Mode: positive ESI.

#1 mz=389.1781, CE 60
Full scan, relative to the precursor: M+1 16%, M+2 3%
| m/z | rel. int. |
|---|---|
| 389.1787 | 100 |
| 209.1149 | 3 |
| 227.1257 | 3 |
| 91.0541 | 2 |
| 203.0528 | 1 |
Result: C16H30NaO9+; most likely C16H30O9 as [M+Na]+. No structure assigned. Confidence 0.98. RT 267 s.
Annotated peaks: m/z 91.0541 C7H7+; m/z 203.0528 C6H12NaO6+; m/z 209.1149 C10H18NaO3+; m/z 227.1257 C10H20NaO4+; m/z 389.1787 precursor

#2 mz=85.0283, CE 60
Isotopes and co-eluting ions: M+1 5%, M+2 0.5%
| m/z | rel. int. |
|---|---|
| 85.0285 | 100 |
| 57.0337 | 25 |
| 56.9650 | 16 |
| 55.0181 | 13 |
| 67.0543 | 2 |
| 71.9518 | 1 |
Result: The ion is C4H5O2+. Confidence 0.99. RT 268 s.
Annotated peaks: m/z 55.0181 C3H3O+ (loss of CH2O); m/z 57.0337 C3H5O+ (loss of CO); m/z 85.0285 precursor

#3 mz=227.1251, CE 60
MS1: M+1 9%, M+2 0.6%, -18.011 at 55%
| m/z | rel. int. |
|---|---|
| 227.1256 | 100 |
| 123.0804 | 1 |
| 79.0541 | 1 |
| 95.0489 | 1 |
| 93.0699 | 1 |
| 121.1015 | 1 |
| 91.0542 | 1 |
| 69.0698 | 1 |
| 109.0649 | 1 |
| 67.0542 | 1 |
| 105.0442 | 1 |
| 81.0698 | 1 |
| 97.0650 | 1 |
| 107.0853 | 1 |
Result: C10H20NaO4+; most likely C10H20O4 as [M+Na]+. No structure assigned. Confidence 0.92. RT 269 s.
Annotated peaks: m/z 67.0542 C5H7+; m/z 69.0698 C5H9+; m/z 79.0541 C6H7+; m/z 81.0698 C6H9+; m/z 91.0542 C7H7+; m/z 93.0699 C7H9+; m/z 95.0489 C6H7O+; m/z 97.0650 C6H9O+; m/z 107.0853 C8H11+; m/z 109.0649 C7H9O+; m/z 121.1015 C9H13+; m/z 123.0804 C8H11O+; m/z 227.1256 precursor

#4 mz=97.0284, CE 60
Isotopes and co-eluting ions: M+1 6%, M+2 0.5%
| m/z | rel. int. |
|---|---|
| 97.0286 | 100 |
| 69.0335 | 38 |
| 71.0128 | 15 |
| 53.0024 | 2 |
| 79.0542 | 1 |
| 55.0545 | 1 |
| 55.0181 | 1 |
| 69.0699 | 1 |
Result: The ion is C5H5O2+. Confidence 1.00. RT 269 s.
Annotated peaks: m/z 53.0024 C3HO+ (loss of C2H4O); m/z 69.0335 C4H5O+ (loss of CO); m/z 71.0128 C3H3O2+ (loss of C2H2); m/z 97.0286 precursor

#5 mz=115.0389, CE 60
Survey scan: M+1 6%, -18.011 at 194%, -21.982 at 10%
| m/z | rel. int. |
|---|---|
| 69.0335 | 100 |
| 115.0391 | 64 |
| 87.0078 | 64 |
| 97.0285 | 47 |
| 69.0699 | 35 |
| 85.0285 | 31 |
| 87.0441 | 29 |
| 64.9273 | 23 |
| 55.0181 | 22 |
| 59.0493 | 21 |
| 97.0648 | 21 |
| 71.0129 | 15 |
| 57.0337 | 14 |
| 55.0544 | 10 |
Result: The ion is C5H7O3+. Confidence 1.00. RT 270 s.
Annotated peaks: m/z 55.0181 C3H3O+ (loss of C2H4O2); m/z 57.0337 C3H5O+ (loss of C2H2O2); m/z 59.0493 C3H7O+ (loss of C2O2); m/z 69.0335 C4H5O+ (loss of CH2O2); m/z 71.0129 C3H3O2+ (loss of C2H4O); m/z 85.0285 C4H5O2+ (loss of CH2O); m/z 87.0078 C3H3O3+ (loss of C2H4); m/z 87.0441 C4H7O2+ (loss of CO); m/z 97.0285 C5H5O2+ (loss of H2O); m/z 115.0391 precursor

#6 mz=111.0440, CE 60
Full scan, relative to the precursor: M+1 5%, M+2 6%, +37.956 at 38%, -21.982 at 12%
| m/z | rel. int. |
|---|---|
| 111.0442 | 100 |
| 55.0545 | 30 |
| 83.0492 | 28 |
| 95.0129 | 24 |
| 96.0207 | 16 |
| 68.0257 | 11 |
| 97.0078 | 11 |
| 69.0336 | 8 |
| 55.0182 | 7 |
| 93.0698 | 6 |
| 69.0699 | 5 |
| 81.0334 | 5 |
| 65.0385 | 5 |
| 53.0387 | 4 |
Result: The ion is C6H7O2+. Confidence 1.00. RT 270 s.
Annotated peaks: m/z 53.0387 C4H5+ (loss of C2H2O2); m/z 55.0182 C3H3O+ (loss of C3H4O); m/z 55.0545 C4H7+ (loss of C2O2); m/z 65.0385 C5H5+ (loss of CH2O2); m/z 69.0336 C4H5O+ (loss of C2H2O); m/z 81.0334 C5H5O+ (loss of CH2O); m/z 83.0492 C5H7O+ (loss of CO); m/z 95.0129 C5H3O2+ (loss of CH4); m/z 96.0207 C5H4O2+•; m/z 111.0442 precursor

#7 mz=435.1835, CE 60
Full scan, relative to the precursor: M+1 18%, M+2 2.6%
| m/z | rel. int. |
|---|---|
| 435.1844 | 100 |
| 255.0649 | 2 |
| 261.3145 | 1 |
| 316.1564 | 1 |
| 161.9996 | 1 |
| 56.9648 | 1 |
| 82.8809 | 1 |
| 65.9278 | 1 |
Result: Unassigned. RT 271 s.

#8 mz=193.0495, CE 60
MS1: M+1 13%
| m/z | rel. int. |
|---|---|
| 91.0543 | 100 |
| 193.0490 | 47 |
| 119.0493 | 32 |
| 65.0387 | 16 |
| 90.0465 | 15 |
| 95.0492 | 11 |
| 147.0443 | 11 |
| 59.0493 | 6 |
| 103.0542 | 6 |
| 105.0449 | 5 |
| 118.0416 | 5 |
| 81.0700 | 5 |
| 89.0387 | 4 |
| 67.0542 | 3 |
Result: C10H9O4+; most likely C10H8O4 as [M+H]+. No structure assigned. Confidence 0.83. RT 273 s.
Annotated peaks: m/z 65.0387 C5H5+; m/z 90.0465 C7H6+•; m/z 91.0543 C7H7+; m/z 95.0492 C6H7O+ (loss of C4H2O3); m/z 103.0542 C8H7+ (loss of C2H2O4); m/z 119.0493 C8H7O+ (loss of C2H2O3); m/z 147.0443 C9H7O2+ (loss of CH2O2); m/z 193.0490 precursor

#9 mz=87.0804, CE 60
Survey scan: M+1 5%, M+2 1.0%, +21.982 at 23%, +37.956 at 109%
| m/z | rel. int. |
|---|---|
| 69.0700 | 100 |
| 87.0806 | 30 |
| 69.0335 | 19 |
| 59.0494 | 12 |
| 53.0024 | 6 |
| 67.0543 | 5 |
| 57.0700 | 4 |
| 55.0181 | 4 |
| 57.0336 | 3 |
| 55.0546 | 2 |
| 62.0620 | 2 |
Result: C5H11O+; most likely C5H10O as [M+H]+. No structure assigned. Confidence 0.99. RT 273 s.
Annotated peaks: m/z 59.0494 C3H7O+ (loss of C2H4); m/z 69.0700 C5H9+ (loss of H2O); m/z 87.0806 precursor
Ranked candidates for C5H10O [M+H]+: 25% Cyclopentanol, OC1CCCC1; 5% 2-Methyltetrahydrofuran, CC1CCCO1; 4% Isoprenol, C=C(C)CCO; 3% Tetrahydropyran, C1CCOCC1; 63% none of these

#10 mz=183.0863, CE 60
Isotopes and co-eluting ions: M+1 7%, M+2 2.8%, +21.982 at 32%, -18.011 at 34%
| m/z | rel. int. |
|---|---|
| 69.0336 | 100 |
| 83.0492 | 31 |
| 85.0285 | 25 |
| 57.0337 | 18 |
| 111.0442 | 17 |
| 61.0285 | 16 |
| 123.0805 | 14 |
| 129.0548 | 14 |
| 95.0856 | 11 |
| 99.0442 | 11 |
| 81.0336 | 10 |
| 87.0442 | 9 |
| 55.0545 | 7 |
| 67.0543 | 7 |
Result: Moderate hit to Mannitol, C(O)C(O)C(O)C(O)C(O)CO; C6H14O6 as [M+H]+. The formula is firmer than the structure. RT 278 s.
Annotated peaks: m/z 55.0545 C4H7+; m/z 57.0337 C3H5O+; m/z 61.0285 C2H5O2+; m/z 67.0543 C5H7+; m/z 69.0336 C4H5O+; m/z 81.0336 C5H5O+; m/z 83.0492 C5H7O+; m/z 85.0285 C4H5O2+ (loss of C2H10O4); m/z 87.0442 C4H7O2+ (loss of C2H8O4); m/z 99.0442 C5H7O2+ (loss of CH8O4); m/z 111.0442 C6H7O2+ (loss of H8O4); m/z 129.0548 C6H9O3+ (loss of 3 H2O)

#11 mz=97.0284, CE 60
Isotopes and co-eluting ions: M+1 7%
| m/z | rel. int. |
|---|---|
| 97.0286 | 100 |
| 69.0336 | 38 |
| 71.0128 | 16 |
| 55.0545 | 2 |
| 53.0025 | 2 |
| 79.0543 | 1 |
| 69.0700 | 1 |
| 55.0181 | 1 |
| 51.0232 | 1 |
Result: The ion is C5H5O2+. Confidence 1.00. RT 278 s.
Annotated peaks: m/z 53.0025 C3HO+ (loss of C2H4O); m/z 69.0336 C4H5O+ (loss of CO); m/z 71.0128 C3H3O2+ (loss of C2H2); m/z 97.0286 precursor

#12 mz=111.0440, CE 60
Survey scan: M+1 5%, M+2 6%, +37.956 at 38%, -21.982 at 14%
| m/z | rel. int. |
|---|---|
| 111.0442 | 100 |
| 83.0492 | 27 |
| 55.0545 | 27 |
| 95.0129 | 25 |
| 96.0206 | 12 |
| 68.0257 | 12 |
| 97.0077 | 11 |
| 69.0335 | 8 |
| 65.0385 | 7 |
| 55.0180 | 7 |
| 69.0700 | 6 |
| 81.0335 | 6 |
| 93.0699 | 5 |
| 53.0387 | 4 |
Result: The ion is C6H7O2+. Confidence 1.00. RT 279 s.
Annotated peaks: m/z 53.0387 C4H5+ (loss of C2H2O2); m/z 55.0180 C3H3O+ (loss of C3H4O); m/z 55.0545 C4H7+ (loss of C2O2); m/z 65.0385 C5H5+ (loss of CH2O2); m/z 69.0335 C4H5O+ (loss of C2H2O); m/z 81.0335 C5H5O+ (loss of CH2O); m/z 83.0492 C5H7O+ (loss of CO); m/z 95.0129 C5H3O2+ (loss of CH4); m/z 96.0206 C5H4O2+•; m/z 111.0442 precursor

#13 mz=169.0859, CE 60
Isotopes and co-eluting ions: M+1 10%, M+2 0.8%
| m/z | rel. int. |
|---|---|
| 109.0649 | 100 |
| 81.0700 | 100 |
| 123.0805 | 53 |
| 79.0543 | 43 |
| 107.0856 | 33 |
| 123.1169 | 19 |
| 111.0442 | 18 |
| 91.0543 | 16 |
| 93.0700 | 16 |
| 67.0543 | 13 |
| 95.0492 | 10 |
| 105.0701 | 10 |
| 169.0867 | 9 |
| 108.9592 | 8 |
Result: C9H13O3+; most likely C9H12O3 as [M+H]+. No structure assigned. Confidence 0.78. RT 282 s.
Annotated peaks: m/z 67.0543 C5H7+; m/z 79.0543 C6H7+ (loss of C3H6O3); m/z 81.0700 C6H9+ (loss of C3H4O3); m/z 91.0543 C7H7+ (loss of C2H6O3); m/z 93.0700 C7H9+ (loss of C2H4O3); m/z 95.0492 C6H7O+ (loss of C3H6O2); m/z 105.0701 C8H9+ (loss of CH2O2 + H2O); m/z 107.0856 C8H11+ (loss of CH2O3); m/z 109.0649 C7H9O+ (loss of C2H4O2); m/z 111.0442 C6H7O2+ (loss of C3H6O); m/z 123.0805 C8H11O+ (loss of CH2O2); m/z 169.0867 precursor
Ranked candidates for C9H12O3 [M+H]+: 26% 3-methyl-2-(3-oxobutyl)-2H-furan-5-one, CC(=O)CCC1OC(=O)C=C1C; 14% 3,5-dimethyl-5-(2-oxopropyl)furan-2-one, CC(=O)CC1(C)C=C(C)C(=O)O1; 5% CC(=O)CCC1=C(C)COC1=O (in silico); 55% none of these

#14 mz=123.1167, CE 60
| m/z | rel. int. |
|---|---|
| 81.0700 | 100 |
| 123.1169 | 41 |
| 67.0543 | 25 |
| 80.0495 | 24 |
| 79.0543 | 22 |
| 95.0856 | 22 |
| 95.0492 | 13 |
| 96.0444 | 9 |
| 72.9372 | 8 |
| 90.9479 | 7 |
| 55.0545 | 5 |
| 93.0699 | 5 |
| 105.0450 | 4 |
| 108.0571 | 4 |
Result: The ion is C9H15+. Confidence 1.00. RT 283 s.
Annotated peaks: m/z 55.0545 C4H7+ (loss of C5H8); m/z 67.0543 C5H7+ (loss of C4H8); m/z 79.0543 C6H7+ (loss of C3H8); m/z 81.0700 C6H9+ (loss of C3H6); m/z 93.0699 C7H9+ (loss of C2H6); m/z 95.0856 C7H11+ (loss of C2H4); m/z 123.1169 precursor

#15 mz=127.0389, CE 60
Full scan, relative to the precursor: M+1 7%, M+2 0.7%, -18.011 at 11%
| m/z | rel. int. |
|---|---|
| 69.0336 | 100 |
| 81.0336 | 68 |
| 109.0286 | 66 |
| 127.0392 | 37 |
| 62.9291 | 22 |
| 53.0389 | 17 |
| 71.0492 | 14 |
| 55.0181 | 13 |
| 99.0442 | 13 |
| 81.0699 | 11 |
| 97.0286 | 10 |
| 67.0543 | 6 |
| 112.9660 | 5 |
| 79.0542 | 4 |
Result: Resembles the [M+H-H2O]+ spectrum of Monomethyl glutaric acid (COC(=O)CCCC(=O)O, m/z 129.0546); the precursor differs by -H2. That gives C6H7O3+. Treat the relationship as a lead only. RT 285 s.
Annotated peaks: m/z 53.0389 C4H5+ (loss of C2H2O3); m/z 55.0181 C3H3O+ (loss of C3H4O2); m/z 69.0336 C4H5O+ (loss of C2H2O2); m/z 71.0492 C4H7O+ (loss of C2O2); m/z 81.0336 C5H5O+ (loss of CH2O2); m/z 97.0286 C5H5O2+ (loss of CH2O); m/z 99.0442 C5H7O2+ (loss of CO); m/z 109.0286 C6H5O2+ (loss of H2O); m/z 127.0392 precursor

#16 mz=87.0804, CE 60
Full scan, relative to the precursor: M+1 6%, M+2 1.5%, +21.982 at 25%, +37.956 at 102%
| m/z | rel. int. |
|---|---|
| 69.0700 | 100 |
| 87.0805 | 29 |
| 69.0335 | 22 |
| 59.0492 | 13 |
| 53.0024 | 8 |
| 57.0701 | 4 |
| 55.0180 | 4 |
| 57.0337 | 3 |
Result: C5H11O+; most likely C5H10O as [M+H]+. No structure assigned. Confidence 0.93. RT 285 s.
Annotated peaks: m/z 59.0492 C3H7O+ (loss of C2H4); m/z 69.0700 C5H9+ (loss of H2O); m/z 87.0805 precursor
Ranked candidates for C5H10O [M+H]+: 33% 2-methyl-3-buten-2-ol, C=CC(C)(C)O; 8% Cyclopentanol, OC1CCCC1; 3% 2-Pentanone, CCCC(C)=O; 3% Isovaleraldehyde, CC(C)CC=O; 3% 2-methylbutanal, CCC(C)C=O; 50% none of these

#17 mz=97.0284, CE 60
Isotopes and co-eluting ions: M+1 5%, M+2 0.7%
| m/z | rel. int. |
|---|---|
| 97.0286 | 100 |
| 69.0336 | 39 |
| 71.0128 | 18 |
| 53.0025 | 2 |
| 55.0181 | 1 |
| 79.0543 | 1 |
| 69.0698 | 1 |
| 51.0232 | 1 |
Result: The ion is C5H5O2+. Confidence 1.00. RT 287 s.
Annotated peaks: m/z 53.0025 C3HO+ (loss of C2H4O); m/z 69.0336 C4H5O+ (loss of CO); m/z 71.0128 C3H3O2+ (loss of C2H2); m/z 97.0286 precursor

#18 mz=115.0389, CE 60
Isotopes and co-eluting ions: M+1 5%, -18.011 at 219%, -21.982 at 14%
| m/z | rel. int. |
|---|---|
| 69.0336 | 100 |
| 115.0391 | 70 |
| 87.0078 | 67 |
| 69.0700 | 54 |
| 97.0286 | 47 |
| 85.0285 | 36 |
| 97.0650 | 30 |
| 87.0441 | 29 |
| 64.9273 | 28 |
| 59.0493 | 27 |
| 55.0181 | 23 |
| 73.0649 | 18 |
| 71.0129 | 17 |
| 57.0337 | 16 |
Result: C5H7O3+; most likely C5H6O3 as [M+H]+. No structure assigned. Confidence 0.96. RT 288 s.
Annotated peaks: m/z 55.0181 C3H3O+ (loss of C2H4O2); m/z 57.0337 C3H5O+ (loss of C2H2O2); m/z 59.0493 C3H7O+ (loss of C2O2); m/z 69.0336 C4H5O+ (loss of CH2O2); m/z 71.0129 C3H3O2+ (loss of C2H4O); m/z 85.0285 C4H5O2+ (loss of CH2O); m/z 87.0078 C3H3O3+ (loss of C2H4); m/z 87.0441 C4H7O2+ (loss of CO); m/z 97.0286 C5H5O2+ (loss of H2O); m/z 115.0391 precursor
Ranked candidates for C5H6O3 [M+H]+: 20% CC1=C(O)C(=O)CO1; 10% 3,4-dihydrodioxepin-5-one, O=C1C=COOCC1; 5% 2H-pyran-4,5-diol, OC1=CCOC=C1O; 5% 2,7-dioxabicyclo[4.1.0]heptan-5-one, O=C1CCOC2OC12; 60% none of these

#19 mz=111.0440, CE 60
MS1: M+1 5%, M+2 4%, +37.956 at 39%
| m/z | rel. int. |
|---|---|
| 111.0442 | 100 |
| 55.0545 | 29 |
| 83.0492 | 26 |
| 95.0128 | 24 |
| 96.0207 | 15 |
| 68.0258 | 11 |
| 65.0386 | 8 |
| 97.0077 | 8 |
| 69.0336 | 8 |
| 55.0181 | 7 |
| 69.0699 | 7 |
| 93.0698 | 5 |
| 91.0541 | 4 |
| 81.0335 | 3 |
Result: The ion is C6H7O2+. Confidence 1.00. RT 288 s.
Annotated peaks: m/z 55.0181 C3H3O+ (loss of C3H4O); m/z 55.0545 C4H7+ (loss of C2O2); m/z 65.0386 C5H5+ (loss of CH2O2); m/z 69.0336 C4H5O+ (loss of C2H2O); m/z 81.0335 C5H5O+ (loss of CH2O); m/z 83.0492 C5H7O+ (loss of CO); m/z 95.0128 C5H3O2+ (loss of CH4); m/z 96.0207 C5H4O2+•; m/z 111.0442 precursor

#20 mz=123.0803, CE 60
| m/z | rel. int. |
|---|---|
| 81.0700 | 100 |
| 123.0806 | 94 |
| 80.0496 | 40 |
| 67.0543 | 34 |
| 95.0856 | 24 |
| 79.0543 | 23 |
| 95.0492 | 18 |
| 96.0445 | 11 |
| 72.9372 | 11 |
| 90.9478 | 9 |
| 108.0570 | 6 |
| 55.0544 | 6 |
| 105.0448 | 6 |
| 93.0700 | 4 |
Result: C8H11O+; most likely C8H10O as [M+H]+. No structure assigned. Confidence 0.94. RT 291 s.
Annotated peaks: m/z 55.0544 C4H7+ (loss of C4H4O); m/z 67.0543 C5H7+ (loss of C3H4O); m/z 79.0543 C6H7+ (loss of C2H4O); m/z 81.0700 C6H9+ (loss of C2H2O); m/z 93.0700 C7H9+ (loss of CH2O); m/z 95.0492 C6H7O+ (loss of C2H4); m/z 95.0856 C7H11+ (loss of CO); m/z 123.0806 precursor
Ranked candidates for C8H10O [M+H]+: 7% 4-Ethylphenol, CCc1ccc(O)cc1; 7% 1-Phenylethanol, CC(O)c1ccccc1; 4% 2-Ethylphenol, CCc1ccccc1O; 3% 2-Methylbenzyl alcohol, Cc1ccccc1CO; 79% none of these

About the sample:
Organism: Cormus domestica
Instrument: Thermo Q Exactive Orbitrap
Extract: ethanol:water 4:1
Time: T2 (ripening stage 2)
Method: positive mode, data-dependent top5 MS2
Material: fruit
This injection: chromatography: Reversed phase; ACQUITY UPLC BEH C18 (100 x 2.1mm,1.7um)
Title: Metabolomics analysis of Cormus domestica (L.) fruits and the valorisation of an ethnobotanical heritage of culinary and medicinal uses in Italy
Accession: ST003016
